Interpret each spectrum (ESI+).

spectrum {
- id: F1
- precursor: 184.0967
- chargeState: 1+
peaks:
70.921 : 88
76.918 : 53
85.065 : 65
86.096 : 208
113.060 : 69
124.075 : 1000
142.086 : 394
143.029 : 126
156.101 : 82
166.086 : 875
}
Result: Composition C9H14NO3+; not identified further. Retention time: 2.6 min.
Peak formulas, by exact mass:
- m/z 166.086 C9H12NO2+ (H2O lost)
- m/z 156.101 C8H14NO2+ (CO lost)
- m/z 142.086 C7H12NO2+ (C2H2O lost)
- m/z 124.075 C7H10NO+ (C2H4O2 lost)
- m/z 113.060 C6H9O2+ (C3H5NO lost)
- m/z 86.096 C5H12N+ (C4H2O3 lost)
- m/z 85.065 C5H9O+ (C4H5NO2 lost)

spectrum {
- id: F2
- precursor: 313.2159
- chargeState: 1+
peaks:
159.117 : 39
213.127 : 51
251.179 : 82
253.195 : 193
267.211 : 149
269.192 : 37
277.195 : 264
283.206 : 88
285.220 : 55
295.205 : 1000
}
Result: Composition C21H29O2+; not identified further. Retention time: 6.8 min.
Peak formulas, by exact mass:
- m/z 295.205 C21H27O+ (H2O lost)
- m/z 285.220 C20H29O+ (CO lost)
- m/z 283.206 C20H27O+ (CH2O lost)
- m/z 277.195 C21H25+ (2 H2O lost)
- m/z 267.211 C20H27+ (CH2O2 lost)
- m/z 253.195 C19H25+ (C2H4O2 lost)
- m/z 251.179 C19H23+ (C2H6O2 lost)
- m/z 213.127 C15H17O+ (C6H12O lost)

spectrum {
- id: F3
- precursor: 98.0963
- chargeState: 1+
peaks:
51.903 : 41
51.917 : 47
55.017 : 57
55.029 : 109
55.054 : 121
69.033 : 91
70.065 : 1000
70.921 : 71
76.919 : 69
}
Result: Composition C6H12N+; not identified further. Retention time: 1.3 min.
Structure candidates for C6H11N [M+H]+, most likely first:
- 2-methyl-1-azabicyclo[2.1.1]hexane, CC1CC2CN1C2 14%
- other 86%
Peak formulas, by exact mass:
- m/z 70.065 C4H8N+ (C2H4 lost)
- m/z 55.054 C4H7+ (C2H5N lost)

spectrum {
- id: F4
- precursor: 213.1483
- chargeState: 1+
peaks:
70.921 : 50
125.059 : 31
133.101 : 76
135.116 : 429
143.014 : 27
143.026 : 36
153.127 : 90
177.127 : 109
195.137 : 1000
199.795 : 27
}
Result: Composition C12H21O3+; not identified further. Retention time: 7.3 min.
Peak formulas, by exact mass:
- m/z 195.137 C12H19O2+ (H2O lost)
- m/z 177.127 C12H17O+ (2 H2O lost)
- m/z 153.127 C10H17O+ (C2H4O2 lost)
- m/z 135.116 C10H15+ (C2H6O3 lost)
- m/z 133.101 C10H13+ (C2H8O3 lost)

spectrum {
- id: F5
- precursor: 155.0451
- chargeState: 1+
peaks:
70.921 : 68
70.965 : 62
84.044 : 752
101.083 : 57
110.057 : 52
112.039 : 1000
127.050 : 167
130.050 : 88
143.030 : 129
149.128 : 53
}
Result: Composition C6H7N2O3+; not identified further. Retention time: 1.3 min.
Peak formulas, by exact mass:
- m/z 127.050 C5H7N2O2+ (CO lost)
- m/z 112.039 C5H6NO2+ (HNCO lost)
- m/z 84.044 C4H6NO+ (C2HNO2 lost)

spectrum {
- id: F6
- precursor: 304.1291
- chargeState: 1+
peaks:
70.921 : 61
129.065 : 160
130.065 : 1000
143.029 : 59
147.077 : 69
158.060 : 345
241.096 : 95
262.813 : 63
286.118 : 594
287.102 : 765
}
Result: C15H18N3O4+; most likely C15H17N3O4 as [M+H]+. No structure assigned. Likely class: Carboxylic acids and derivatives. Retention time: 5.2 min.
Structure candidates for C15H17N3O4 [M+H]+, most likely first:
- indol-3-ylacetylglutamine, NC(=O)CCC(NC(=O)Cc1c[nH]c2ccccc12)C(=O)O 38%
- NC(=O)CCC(NC(=O)Cc1cc2ccccc2[nH]1)C(=O)O 4%
- other 58%
Peak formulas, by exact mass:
- m/z 287.102 C15H15N2O4+ (NH3 lost)
- m/z 286.118 C15H16N3O3+ (H2O lost)
- m/z 241.096 C14H13N2O2+ (CH5NO2 lost)
- m/z 158.060 C10H8NO+ (C5H10N2O3 lost)
- m/z 147.077 C5H11N2O3+ (C10H7NO lost)
- m/z 130.065 C9H8N+ (C6H10N2O4 lost)
- m/z 129.065 C5H9N2O2+ (C10H9NO2 lost)

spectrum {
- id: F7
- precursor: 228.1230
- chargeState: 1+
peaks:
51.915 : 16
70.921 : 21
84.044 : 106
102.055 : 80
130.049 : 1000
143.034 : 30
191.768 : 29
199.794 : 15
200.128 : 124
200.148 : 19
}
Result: Composition C11H18NO4+; not identified further. Likely class: Carboxylic acids and derivatives. Retention time: 5.4 min.
Peak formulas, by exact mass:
- m/z 200.128 C10H18NO3+ (CO lost)
- m/z 130.049 C5H8NO3+ (C6H10O lost)
- m/z 102.055 C4H8NO2+ (C7H10O2 lost)
- m/z 84.044 C4H6NO+ (C7H12O3 lost)

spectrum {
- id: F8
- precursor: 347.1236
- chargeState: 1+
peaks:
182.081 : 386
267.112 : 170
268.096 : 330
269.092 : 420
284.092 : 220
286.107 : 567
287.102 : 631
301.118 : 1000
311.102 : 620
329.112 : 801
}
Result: C17H19N2O6+; most likely C17H18N2O6 as [M+H]+. No structure assigned. Retention time: 4.9 min.
Peak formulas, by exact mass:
- m/z 329.112 C17H17N2O5+ (H2O lost)
- m/z 311.102 C17H15N2O4+ (2 H2O lost)
- m/z 301.118 C16H17N2O4+ (CH2O2 lost)
- m/z 287.102 C15H15N2O4+ (C2H4O2 lost)
- m/z 286.107 C16H16NO4+ (CH3NO2 lost)
- m/z 284.092 C16H14NO4+ (CH5NO2 lost)
- m/z 269.092 C15H13N2O3+ (C2H6O3 lost)
- m/z 268.096 C16H14NO3+ (CH5NO3 lost)
- m/z 267.112 C16H15N2O2+ (CH4O4 lost)
- m/z 182.081 C9H12NO3+ (C8H7NO3 lost)

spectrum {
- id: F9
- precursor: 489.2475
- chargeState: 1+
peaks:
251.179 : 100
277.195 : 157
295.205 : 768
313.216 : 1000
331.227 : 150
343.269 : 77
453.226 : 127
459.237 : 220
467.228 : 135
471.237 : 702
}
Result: Composition C27H37O8+; not identified further. Retention time: 6.8 min.
Peak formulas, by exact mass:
- m/z 471.237 C27H35O7+ (H2O lost)
- m/z 459.237 C26H35O7+ (CH2O lost)
- m/z 453.226 C27H33O6+ (2 H2O lost)
- m/z 331.227 C21H31O3+ (C6H6O5 lost)
- m/z 313.216 C21H29O2+ (C6H8O6 lost)
- m/z 295.205 C21H27O+ (C6H10O7 lost)
- m/z 277.195 C21H25+
- m/z 251.179 C19H23+

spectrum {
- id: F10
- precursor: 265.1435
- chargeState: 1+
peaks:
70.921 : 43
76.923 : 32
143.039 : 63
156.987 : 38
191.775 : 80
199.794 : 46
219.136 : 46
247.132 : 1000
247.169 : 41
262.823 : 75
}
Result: Composition C15H21O4+; not identified further. Retention time: 7.4 min.
Structure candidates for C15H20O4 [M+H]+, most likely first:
- Gamma-CEHC, Cc1c(O)cc2c(c1C)OC(C)(CCC(=O)O)CC2 16%
- other 84%
Peak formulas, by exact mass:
- m/z 247.132 C15H19O3+ (H2O lost)

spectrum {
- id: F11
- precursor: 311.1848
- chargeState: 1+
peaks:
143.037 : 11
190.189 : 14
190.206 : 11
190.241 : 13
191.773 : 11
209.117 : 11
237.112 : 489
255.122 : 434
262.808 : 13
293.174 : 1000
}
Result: C17H27O5+; most likely C17H26O5 as [M+H]+. No structure assigned. Retention time: 9.7 min.
Peak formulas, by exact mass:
- m/z 293.174 C17H25O4+ (H2O lost)
- m/z 255.122 C13H19O5+ (C4H8 lost)
- m/z 237.112 C13H17O4+ (C4H10O lost)

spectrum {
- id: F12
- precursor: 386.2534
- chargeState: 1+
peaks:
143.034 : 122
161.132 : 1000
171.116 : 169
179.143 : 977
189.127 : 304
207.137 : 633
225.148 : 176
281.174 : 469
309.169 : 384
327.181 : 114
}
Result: Composition C20H36NO6+; not identified further. Retention time: 7.1 min.
Peak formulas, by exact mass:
- m/z 309.169 C17H25O5+ (C3H11NO lost)
- m/z 281.174 C16H25O4+ (C4H11NO2 lost)
- m/z 225.148 C13H21O3+ (C7H15NO3 lost)
- m/z 207.137 C13H19O2+ (C7H17NO4 lost)
- m/z 189.127 C13H17O+ (C7H19NO5 lost)
- m/z 179.143 C12H19O+
- m/z 171.116 C13H15+
- m/z 161.132 C12H17+

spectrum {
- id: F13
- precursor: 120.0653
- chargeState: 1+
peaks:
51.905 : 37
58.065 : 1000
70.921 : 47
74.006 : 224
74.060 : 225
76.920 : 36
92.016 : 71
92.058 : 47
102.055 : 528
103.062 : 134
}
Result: Composition C4H10NO3+; not identified further. Likely class: Carboxylic acids and derivatives. Retention time: 1.0 min.
Structure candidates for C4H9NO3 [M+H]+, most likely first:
- 2-hydroxy-N,N-dimethyl-2-oxoethanamine oxide, C[N+](C)([O-])CC(=O)O (in silico) 7%
- 2-[hydroxy(methyl)amino]propanoic acid, CC(C(=O)O)N(C)O (in silico) 4%
- other 89%
Peak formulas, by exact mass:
- m/z 102.055 C4H8NO2+ (H2O lost)
- m/z 74.060 C3H8NO+ (CH2O2 lost)
- m/z 58.065 C3H8N+ (CH2O3 lost)

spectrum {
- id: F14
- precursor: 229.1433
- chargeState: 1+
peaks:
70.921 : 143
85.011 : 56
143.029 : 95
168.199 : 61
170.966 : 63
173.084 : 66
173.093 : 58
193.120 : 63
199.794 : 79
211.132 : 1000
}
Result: Composition C12H21O4+; not identified further. Retention time: 5.0 min.
Peak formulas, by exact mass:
- m/z 211.132 C12H19O3+ (H2O lost)

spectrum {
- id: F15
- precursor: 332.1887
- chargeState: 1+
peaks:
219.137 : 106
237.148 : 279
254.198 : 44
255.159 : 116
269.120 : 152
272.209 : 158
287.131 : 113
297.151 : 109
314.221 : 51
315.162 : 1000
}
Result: Composition C16H30NO4S+; not identified further. Retention time: 7.0 min.
Peak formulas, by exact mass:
- m/z 315.162 C16H27O4S+ (NH3 lost)
- m/z 297.151 C16H25O3S+ (H2O + NH3 lost)
- m/z 287.131 C14H23O4S+ (C2H7N lost)
- m/z 269.120 C14H21O3S+ (C2H9NO lost)
- m/z 255.159 C14H23O4+ (C2H7NS lost)
- m/z 237.148 C14H21O3+ (C2H9NOS lost)
- m/z 219.137 C14H19O2+ (C2H11NO2S lost)

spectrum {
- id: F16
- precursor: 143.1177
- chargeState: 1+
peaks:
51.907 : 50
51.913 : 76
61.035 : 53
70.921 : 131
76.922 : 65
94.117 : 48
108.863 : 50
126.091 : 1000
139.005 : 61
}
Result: Composition C7H15N2O+; not identified further. Retention time: 3.4 min.
Peak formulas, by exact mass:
- m/z 126.091 C7H12NO+ (NH3 lost)

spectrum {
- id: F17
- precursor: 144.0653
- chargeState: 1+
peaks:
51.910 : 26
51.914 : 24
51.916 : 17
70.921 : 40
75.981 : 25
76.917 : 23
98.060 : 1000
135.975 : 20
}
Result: C6H10NO3+; most likely C6H9NO3 as [M+H]+. No structure assigned. Retention time: 1.7 min.
Peak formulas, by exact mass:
- m/z 98.060 C5H8NO+ (CH2O2 lost)

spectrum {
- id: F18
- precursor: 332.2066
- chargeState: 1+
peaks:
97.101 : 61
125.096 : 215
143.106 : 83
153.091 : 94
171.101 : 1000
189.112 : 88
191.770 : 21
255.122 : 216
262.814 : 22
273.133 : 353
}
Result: Composition C16H30NO6+; not identified further. Retention time: 5.3 min.
Peak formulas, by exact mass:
- m/z 273.133 C13H21O6+ (C3H9N lost)
- m/z 255.122 C13H19O5+ (C3H11NO lost)
- m/z 189.112 C9H17O4+ (C7H13NO2 lost)
- m/z 171.101 C9H15O3+ (C7H15NO3 lost)
- m/z 153.091 C9H13O2+ (C7H17NO4 lost)
- m/z 143.106 C8H15O2+ (C8H15NO4 lost)
- m/z 125.096 C8H13O+
- m/z 97.101 C7H13+

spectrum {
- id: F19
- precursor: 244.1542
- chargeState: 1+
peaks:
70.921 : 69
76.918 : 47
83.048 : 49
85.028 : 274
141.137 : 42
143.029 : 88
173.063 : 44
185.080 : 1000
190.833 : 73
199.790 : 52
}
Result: Composition C12H22NO4+; not identified further. Likely class: Fatty Acyls. Retention time: 4.2 min.
Peak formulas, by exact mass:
- m/z 185.080 C9H13O4+ (C3H9N lost)
- m/z 85.028 C4H5O2+ (C8H17NO2 lost)
- m/z 83.048 C5H7O+ (C7H15NO3 lost)

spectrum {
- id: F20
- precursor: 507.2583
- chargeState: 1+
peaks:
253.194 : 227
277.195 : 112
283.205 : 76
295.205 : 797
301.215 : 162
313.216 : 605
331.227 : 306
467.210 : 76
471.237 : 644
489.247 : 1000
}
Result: Best ion formula, uncertain: C27H39O9+. Retention time: 7.2 min.
Peak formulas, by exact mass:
- m/z 489.247 C27H37O8+ (H2O lost)
- m/z 471.237 C27H35O7+ (2 H2O lost)
- m/z 331.227 C21H31O3+ (C6H8O6 lost)
- m/z 313.216 C21H29O2+ (C6H10O7 lost)
- m/z 301.215 C20H29O2+
- m/z 295.205 C21H27O+
- m/z 283.205 C20H27O+
- m/z 277.195 C21H25+
- m/z 253.194 C19H25+

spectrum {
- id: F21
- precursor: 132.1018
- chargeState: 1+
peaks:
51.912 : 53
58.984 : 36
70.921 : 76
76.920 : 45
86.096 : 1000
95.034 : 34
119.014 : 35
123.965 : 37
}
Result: C6H14NO2+; most likely C6H13NO2 as [M+H]+. No structure assigned. Likely class: Carboxylic acids and derivatives. Retention time: 1.4 min.
Structure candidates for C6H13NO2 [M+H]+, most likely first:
- Isoleucine, CCC(C)C(N)C(=O)O 30%
- Leucine, CC(C)CC(N)C(=O)O 5%
- other 65%
Peak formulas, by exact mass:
- m/z 86.096 C5H12N+ (CH2O2 lost)

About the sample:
Sample origin: Homo sapiens
Mass spectrometer: LTQ Orbitrap
Study design: Postprandial urine metabolomics in a randomized, single-blinded, two-arm trial of bilberry (Vaccinium myrtillus) and blueberry (Vaccinium corymbosum) supplements. Urine was collected at baseline and several times after intake to follow metabolite kinetics. The data were used to test feature-based molecular networking with nutrition-specific spectral libraries.
Treatment: blueberry (Vaccinium corymbosum) supplement
Method: positive ionization, DDA, LTQ Orbitrap
Material: urine
Time: 60 min
Data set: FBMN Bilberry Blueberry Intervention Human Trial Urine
Tags: Metabolomics, Clinical trial, Human Urine, High Resolution LC-MS
